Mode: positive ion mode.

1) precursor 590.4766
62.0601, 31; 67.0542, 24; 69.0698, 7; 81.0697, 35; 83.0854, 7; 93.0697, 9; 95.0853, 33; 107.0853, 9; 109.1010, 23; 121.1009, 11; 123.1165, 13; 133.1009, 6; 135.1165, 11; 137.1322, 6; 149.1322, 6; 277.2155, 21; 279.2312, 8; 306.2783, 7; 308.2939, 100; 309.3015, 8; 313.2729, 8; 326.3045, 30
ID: Tentative composition C36H64NO5+. Another ion of the same compound would help confirm this. Observed at 9.4 min.
Fragment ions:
  m/z 67.0542 C5H7+
  m/z 69.0698 C5H9+
  m/z 81.0697 C6H9+
  m/z 83.0854 C6H11+
  m/z 93.0697 C7H9+
  m/z 95.0853 C7H11+
  m/z 107.0853 C8H11+
  m/z 109.1010 C8H13+
  m/z 123.1165 C9H15+
  m/z 133.1009 C10H13+
  m/z 135.1165 C10H15+
  m/z 137.1322 C10H17+
  m/z 149.1322 C11H17+
  m/z 277.2155 C18H29O2+
  m/z 279.2312 C18H31O2+
  m/z 306.2783 C20H36NO+
  m/z 308.2939 C20H38NO+
  m/z 313.2729 C19H37O3+
  m/z 326.3045 C20H40NO2+

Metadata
Organism: Alternaria
Mass spectrometer: Q Exactive
Time: 3 weeks
Method: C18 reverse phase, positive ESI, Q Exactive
Material: fungal culture extract
Extract: ethyl acetate
Dataset: Chemical and Genetic Fungal Diversity
